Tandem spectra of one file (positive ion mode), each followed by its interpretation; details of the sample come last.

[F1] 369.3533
81.0714; I=31 | 95.0873; I=34 | 109.1019; I=34 C8H13+ | 119.0856; I=30 C9H11+ | 121.1013; I=30 C9H13+
123.1169; I=24 C9H15+ | 133.1016; I=44 C10H13+ | 135.1169; I=74 C10H15+ | 147.1169; I=128 C11H15+ | 149.1321; I=49 C11H17+
161.1325; I=138 C12H17+ | 175.1480; I=71 C13H19+ (C14H26 lost) | 189.1638; I=30 C14H21+ (C13H24 lost) | 203.1801; I=33 C15H23+ (C12H22 lost) | 215.1798; I=45 C16H23+ (C11H22 lost)
233.2270; I=28 C17H29+ (C10H16 lost) | 243.2107; I=43 C18H27+ (C9H18 lost) | 257.2288; I=31 | 259.2426; I=35 C19H31+ (C8H14 lost) | 273.2582; I=27 C20H33+ (C7H12 lost)
287.2747; I=32 C21H35+ (C6H10 lost) | 369.3532; I=1000 precursor
Assignment: Ion formula C27H45+; adduct and structure open. Class: Steroids and steroid derivatives. tR 9.2 min.

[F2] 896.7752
575.5093; I=31 | 577.5192; I=10 | 578.5261; I=8 | 597.4877; I=19 C39H65O4+ | 599.5047; I=367 C39H67O4+
601.5202; I=21 C39H69O4+ | 616.5143; I=8 | 623.5043; I=9 | 640.5065; I=9 | 879.7445; I=117 C57H99O6+ (NH3 lost)
881.7534; I=15 | 893.9268; I=9 | 896.7707; I=1000 precursor
Assignment: Lipid: TG 54:6 (C57H98O6, [M+NH4]+). tR 9.4 min.

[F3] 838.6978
184.0732; I=54 | 337.2735; I=23 C21H37O3+ | 493.4269; I=12 C31H57O4+ | 517.4265; I=120 C33H57O4+ | 521.2649; I=23
541.4266; I=40 C35H57O4+ | 543.4379; I=27 | 551.4984; I=15 | 565.4843; I=23 C35H65O5+ | 571.4674; I=17
593.5212; I=12 | 597.4891; I=42 C39H65O4+ | 599.5065; I=50 C39H67O4+ | 621.4879; I=27 C41H65O4+ | 623.5063; I=59 C41H67O4+
761.5075; I=128 | 773.5425; I=106 | 779.6152; I=24 | 791.5552; I=95 | 820.5664; I=22
821.6700; I=73 C53H89O6+ (NH3 lost) | 838.6917; I=1000 precursor
Assignment: [M+NH4]+ of TG 50:7, C53H88O6 (rule-based lipid annotation). tR 9.4 min.

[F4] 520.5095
252.2686; I=86 C17H34N+ | 256.2599; I=24 | 264.2692; I=1000 C18H34N+ | 282.2792; I=132 C18H36NO+ | 502.4990; I=111 C34H64NO+ (H2O lost)
520.5111; I=990 precursor
Assignment: Head-group and chain ions give ceramide: Cer 18:1;O2/16:0, C34H67NO3, [M+H-H2O]+. tR 9.4 min.

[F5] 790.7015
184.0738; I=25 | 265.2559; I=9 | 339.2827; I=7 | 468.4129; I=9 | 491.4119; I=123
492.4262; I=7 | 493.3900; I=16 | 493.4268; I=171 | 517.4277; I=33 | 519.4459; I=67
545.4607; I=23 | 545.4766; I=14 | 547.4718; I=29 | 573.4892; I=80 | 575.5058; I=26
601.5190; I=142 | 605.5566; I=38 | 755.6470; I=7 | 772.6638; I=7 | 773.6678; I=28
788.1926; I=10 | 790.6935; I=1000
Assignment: No confident match or formula. tR 9.5 min.

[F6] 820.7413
184.0726; I=6 | 211.2076; I=7 | 221.0544; I=9 | 263.2418; I=8 | 473.3301; I=14
519.4478; I=18 | 520.4532; I=10 | 521.4581; I=142 C33H61O4+ | 523.4753; I=212 C33H63O4+ | 547.4722; I=274 C35H63O4+
549.4895; I=56 C35H65O4+ | 575.5059; I=236 C37H67O4+ | 577.5177; I=27 C37H69O4+ | 603.5369; I=77 C39H71O4+ | 743.6185; I=22
743.6422; I=16 | 761.6321; I=7 | 785.6640; I=26 | 785.6931; I=11 | 802.5810; I=8
803.6895; I=39 | 820.7410; I=1000 precursor
Assignment: triacylglycerol; TG 48:2; C51H94O6; [M+NH4]+. tR 9.6 min.

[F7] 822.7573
184.0757; I=10 | 265.2534; I=13 | 474.3255; I=19 | 521.4536; I=39 | 523.4730; I=214 C33H63O4+
524.4785; I=24 | 525.4791; I=9 | 548.4724; I=27 | 549.4886; I=416 C35H65O4+ | 551.5038; I=58 C35H67O4+
576.5054; I=28 | 577.5189; I=291 C37H69O4+ | 605.5397; I=15 | 762.6505; I=9 | 764.6420; I=9
787.6883; I=9 | 804.5488; I=9 | 804.6819; I=9 | 805.6741; I=11 | 805.7391; I=9
822.7524; I=1000 precursor
Assignment: [M+NH4]+ of TG 48:1, C51H96O6 (rule-based lipid annotation). tR 9.6 min.

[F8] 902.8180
601.5187; I=104 C39H69O4+ | 602.5249; I=73 C39H70O4+• | 603.5347; I=535 C39H71O4+ | 604.5389; I=34 | 605.5487; I=112 C39H73O4+
885.7917; I=50 C57H105O6+ (NH3 lost) | 902.8177; I=1000 precursor
Assignment: [M+NH4]+ of TG 54:3, C57H104O6 (rule-based lipid annotation). tR 9.6 min.

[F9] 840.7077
287.2331; I=11 | 313.2710; I=14 | 339.2944; I=15 C24H37N+• | 493.4258; I=22 C31H57O4+ | 519.4416; I=125 C33H59O4+
541.4313; I=22 | 543.4415; I=59 C35H59O4+ | 567.4404; I=39 C37H59O4+ | 569.4533; I=18 | 571.4631; I=13 C36H61NO4+•
573.4890; I=69 C37H65O4+ | 575.5067; I=64 C37H67O4+ | 599.5071; I=63 C39H67O4+ | 601.5195; I=58 C39H69O4+ | 625.5161; I=33
655.5649; I=17 C43H75O4+ (C10H19NO2 lost) | 763.5051; I=19 | 774.5492; I=14 | 775.5446; I=23 | 793.5565; I=25
823.6811; I=62 C53H91O6+ (NH3 lost) | 840.7104; I=1000 precursor
Assignment: Level 3: TG 50:6 | C53H90O6 | [M+NH4]+. tR 9.7 min.

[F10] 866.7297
184.0726; I=7 | 287.2356; I=7 | 335.2575; I=7 | 337.2735; I=18 C21H37O3+ | 519.4416; I=10 C33H59O4+
545.4578; I=119 C35H61O4+ | 547.4739; I=46 C35H63O4+ | 569.4578; I=124 C37H61O4+ | 571.4706; I=19 C37H63O4+ | 573.4877; I=13 C37H65O4+
593.5141; I=17 C37H69O5+ | 595.4742; I=12 C39H63O4+ | 597.4876; I=13 C39H65O4+ | 599.5038; I=208 C39H67O4+ | 601.5289; I=8
621.4977; I=21 C37H67NO6+• | 623.5056; I=36 C41H67O4+ | 806.6039; I=6 | 831.6954; I=9 | 849.7054; I=75
863.9849; I=7 | 866.7257; I=1000 precursor
Assignment: Lipid: TG 52:7 (C55H92O6, [M+NH4]+). tR 9.7 min.

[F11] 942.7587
201.1635; I=7 | 203.1790; I=20 C15H23+ | 267.2106; I=6 | 269.2269; I=18 C20H29+ | 285.2226; I=8
287.2376; I=19 C20H31O+ | 335.2586; I=22 C21H35O3+ | 337.2739; I=28 C21H37O3+ | 361.2745; I=19 C23H37O3+ | 597.4871; I=20 C39H65O4+
621.4897; I=290 C41H65O4+ | 623.5054; I=106 C41H67O4+ | 645.4894; I=26 C43H65O4+ | 647.5042; I=56 C43H67O4+ | 907.7185; I=8
925.7310; I=84 C61H97O6+ (NH3 lost) | 939.7652; I=16 | 942.7570; I=1000 precursor
Assignment: [M+NH4]+ of TG 58:11, C61H96O6 (rule-based lipid annotation). tR 9.8 min.

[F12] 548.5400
165.0910; I=28 | 252.2721; I=82 | 264.2694; I=781 C18H34N+ | 264.2917; I=55 | 282.2806; I=191 C18H36NO+
284.2967; I=21 | 518.5319; I=57 C35H68NO+ (CH2O lost) | 530.5327; I=89 C36H68NO+ (H2O lost) | 548.5420; I=1000 precursor
Assignment: [M+H-H2O]+ of Cer 18:1;O2/18:0, C36H71NO3 (rule-based lipid annotation). Double-bond positions are not determined. tR 9.8 min.

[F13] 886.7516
575.5054; I=938 C37H67O4+ | 577.5215; I=83 C37H69O4+ | 589.5265; I=22 | 599.5057; I=37 | 613.4865; I=61 C39H65O5+
627.5340; I=30 | 869.7276; I=161 C55H97O7+ (NH3 lost) | 886.7506; I=1000 precursor
Assignment: Tentative composition C55H100NO7+. tR 9.8 min.

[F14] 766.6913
239.2368; I=11 | 313.2729; I=14 | 465.3973; I=34 C29H53O4+ | 467.4096; I=236 C29H55O4+ | 467.4497; I=9
493.3870; I=19 | 493.4263; I=370 C31H57O4+ | 495.4402; I=105 C31H59O4+ | 507.4365; I=15 | 509.4584; I=14
521.4589; I=153 C33H61O4+ | 523.4773; I=53 | 549.4910; I=113 C35H65O4+ | 551.5005; I=43 | 577.5198; I=223 C37H69O4+ (C10H23NO2 lost)
605.5535; I=39 C39H73O4+ (C8H19NO2 lost) | 625.5177; I=11 | 707.6028; I=15 | 708.6104; I=17 | 748.7564; I=20
764.2701; I=29 | 766.6935; I=1000 precursor
Assignment: triacylglycerol; TG 44:1; C47H88O6; [M+NH4]+. tR 9.8 min.

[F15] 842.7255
184.0734; I=10 | 203.1776; I=13 | 269.2258; I=15 C20H29+ | 287.2371; I=26 C20H31O+ | 313.2753; I=18 C19H37O3+
339.2891; I=11 C21H39O3+ | 521.4584; I=268 C33H61O4+ | 543.4422; I=29 C35H59O4+ | 545.4584; I=64 C35H61O4+ | 547.4743; I=21 C35H63O4+
569.4588; I=107 C37H61O4+ | 571.4732; I=14 C37H63O4+ | 573.4922; I=10 | 575.5057; I=267 C37H67O4+ | 597.4932; I=17
599.5041; I=37 C39H67O4+ | 601.5225; I=37 C39H69O4+ | 625.5208; I=40 C41H69O4+ | 807.6912; I=9 | 824.5805; I=13
825.7007; I=79 C53H93O6+ (NH3 lost) | 842.7276; I=1000 precursor
Assignment: [M+NH4]+ of TG 50:5, C53H92O6 (rule-based lipid annotation). tR 9.8 min.

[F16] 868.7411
243.2115; I=9 C18H27+ | 259.2063; I=10 C18H27O+ | 261.2211; I=15 C18H29O+ | 311.2585; I=10 C19H35O3+ | 313.2738; I=9 C19H37O3+
337.2748; I=22 C21H37O3+ | 519.4384; I=10 | 547.4735; I=88 C35H63O4+ | 549.4868; I=7 | 569.4597; I=10 C37H61O4+
571.4736; I=178 C37H63O4+ | 573.4893; I=191 C37H65O4+ | 575.5048; I=116 C37H67O4+ | 595.4738; I=79 C39H63O4+ | 597.4879; I=113 C39H65O4+
599.5031; I=42 C39H67O4+ | 601.5214; I=8 | 623.5067; I=19 C41H67O4+ | 651.5352; I=10 C43H71O4+ | 833.7065; I=18 C55H93O5+ (H2O + NH3 lost)
851.7148; I=161 C55H95O6+ (NH3 lost) | 868.7422; I=1000 precursor
Assignment: [M+NH4]+ of TG 52:6, C55H94O6 (rule-based lipid annotation). tR 9.8 min.

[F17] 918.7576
163.1487; I=10 | 203.1800; I=25 C15H23+ | 243.2115; I=16 | 261.2222; I=12 | 269.2275; I=29 C20H29+
287.2383; I=34 C20H31O+ | 311.2584; I=17 | 335.2603; I=18 | 337.2756; I=67 C21H37O3+ | 571.4736; I=18
573.4913; I=51 C37H65O4+ | 597.4905; I=486 C39H65O4+ | 599.5053; I=49 C39H67O4+ | 621.4907; I=136 C41H65O4+ | 623.5068; I=218 C41H67O4+
625.5230; I=12 | 647.5074; I=24 C43H67O4+ | 883.7206; I=19 | 901.7327; I=171 C59H97O6+ (NH3 lost) | 915.8448; I=24
918.7593; I=1000 precursor
Assignment: Level 3: TG 56:9 | C59H96O6 | [M+NH4]+. tR 9.8 min.

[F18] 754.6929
239.2401; I=17 | 467.4047; I=54 | 481.4260; I=371 C30H57O4+ | 481.4623; I=25 C31H61O3+ | 495.4408; I=365 C31H59O4+
509.4556; I=433 C32H61O4+ | 523.4678; I=149 | 523.4880; I=19 | 535.5156; I=19 | 537.4907; I=160 C34H65O4+
537.5177; I=49 | 551.5060; I=59 C35H67O4+ | 565.5225; I=53 C36H69O4+ (C10H23NO2 lost) | 754.6926; I=1000 precursor
Assignment: Lipid: TG 43:0 (C46H88O6, [M+NH4]+). tR 9.9 min.

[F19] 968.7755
133.1010; I=14 | 203.1792; I=60 C15H23+ | 269.2266; I=52 C20H29+ | 287.2375; I=44 C20H31O+ | 361.2746; I=98 C23H37O3+
621.4893; I=20 | 623.5045; I=61 C41H67O4+ | 645.4817; I=13 | 647.5052; I=610 C43H67O4+ | 649.5221; I=23
671.5047; I=14 | 951.7465; I=122 C63H99O6+ (NH3 lost) | 965.6863; I=34 | 968.7731; I=1000 precursor
Assignment: [M+NH4]+ of TG 60:12, C63H98O6 (rule-based lipid annotation). tR 9.9 min.

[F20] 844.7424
263.2375; I=37 C18H31O+ | 545.4573; I=65 C35H61O4+ | 547.4734; I=921 C35H63O4+ | 549.4875; I=78 C35H65O4+ | 571.4732; I=124 C37H63O4+
573.4884; I=77 C37H65O4+ | 575.5049; I=128 C37H67O4+ | 599.5048; I=625 C39H67O4+ | 601.5204; I=43 C39H69O4+ | 809.7036; I=29
827.7155; I=298 C53H95O6+ (NH3 lost) | 842.0695; I=23 | 844.7406; I=1000 precursor
Assignment: [M+NH4]+ of TG 50:4, C53H94O6 (rule-based lipid annotation). Sum composition; the individual chains are not resolved. tR 10.0 min.

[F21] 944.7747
203.1801; I=63 C15H23+ | 269.2276; I=63 C20H29+ | 287.2385; I=63 C20H31O+ | 337.2759; I=149 C21H37O3+ | 361.2747; I=32
597.4888; I=21 | 621.4911; I=27 | 623.5052; I=878 C41H67O4+ | 625.5208; I=56 C41H69O4+ | 647.5058; I=135 C43H67O4+
909.7347; I=18 | 927.7471; I=200 C61H99O6+ (NH3 lost) | 941.7736; I=33 | 944.7733; I=1000 precursor
Assignment: triacylglycerol; TG 58:10; C61H98O6; [M+NH4]+. tR 10.0 min.

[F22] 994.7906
203.1798; I=23 C15H23+ | 269.2267; I=21 C20H29+ | 287.2381; I=13 C20H31O+ | 295.2447; I=8 | 313.2552; I=8
361.2749; I=27 C23H37O3+ | 387.2909; I=26 C25H39O3+ | 647.5052; I=168 C43H67O4+ | 649.5193; I=47 C43H69O4+ | 673.5216; I=237 C45H69O4+
697.5217; I=8 | 977.7654; I=58 C65H101O6+ (NH3 lost) | 991.6047; I=6 | 991.6434; I=6 | 994.7899; I=1000 precursor
Assignment: Lipid: TG 62:13 (C65H100O6, [M+NH4]+). tR 10.0 min.

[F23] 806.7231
184.0734; I=58 | 285.2438; I=7 | 299.2573; I=10 C18H35O3+ | 313.2747; I=9 C19H37O3+ | 505.4252; I=14 C32H57O4+
507.4443; I=39 C32H59O4+ | 509.4574; I=176 C32H61O4+ | 519.4435; I=34 C33H59O4+ | 521.4576; I=34 C33H61O4+ | 523.4736; I=10 C33H63O4+
533.4565; I=98 C34H61O4+ | 535.4727; I=155 C34H63O4+ | 537.4980; I=11 | 547.4733; I=151 C35H63O4+ | 549.4918; I=53 C35H65O4+
561.4891; I=140 C36H65O4+ | 563.5045; I=34 C36H67O4+ | 575.5051; I=72 C37H67O4+ | 577.5189; I=26 C37H69O4+ | 589.5242; I=30 C38H69O4+
603.5356; I=18 C39H71O4+ | 806.7255; I=1000 precursor
Assignment: Lipid: TG 47:2 (C50H92O6, [M+NH4]+). tR 10.0 min.

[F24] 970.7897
133.1017; I=13 | 203.1796; I=42 C15H23+ | 269.2266; I=41 C20H29+ | 287.2377; I=37 C20H31O+ | 295.2425; I=26 C22H31+
313.2535; I=40 C22H33O+ | 337.2751; I=135 C21H37O3+ | 387.2905; I=25 C25H39O3+ | 621.4896; I=22 | 623.5052; I=608 C41H67O4+
625.5206; I=64 C41H69O4+ | 647.5031; I=23 | 649.5208; I=584 C43H69O4+ | 651.5361; I=19 | 673.5211; I=159 C45H69O4+
935.7520; I=19 | 953.7631; I=217 C63H101O6+ (NH3 lost) | 967.7051; I=46 | 970.7890; I=1000 precursor
Assignment: [M+NH4]+ of TG 60:11, C63H100O6 (rule-based lipid annotation). tR 10.0 min.

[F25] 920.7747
203.1794; I=15 | 269.2266; I=21 | 287.2379; I=21 | 293.2269; I=20 | 311.2383; I=39 C22H31O+
313.2738; I=33 C19H37O3+ | 337.2746; I=33 C21H37O3+ | 339.2897; I=32 C21H39O3+ | 573.4892; I=144 C37H65O4+ | 575.5051; I=590 C37H67O4+
597.4896; I=13 | 599.5049; I=302 C39H67O4+ | 601.5197; I=34 C39H69O4+ | 621.4889; I=53 C41H65O4+ | 623.5052; I=218 C41H67O4+
625.5209; I=105 C41H69O4+ | 647.5058; I=194 C43H67O4+ | 649.5222; I=36 C43H69O4+ | 885.7374; I=19 | 903.7478; I=212 C59H99O6+ (NH3 lost)
917.8455; I=34 | 920.7735; I=1000 precursor
Assignment: Lipid: TG 56:8 (C59H98O6, [M+NH4]+). tR 10.1 min.

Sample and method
Source given for the study: Homo sapiens/Rattus norvegicus
Sample: method: QTOF positive mode
Data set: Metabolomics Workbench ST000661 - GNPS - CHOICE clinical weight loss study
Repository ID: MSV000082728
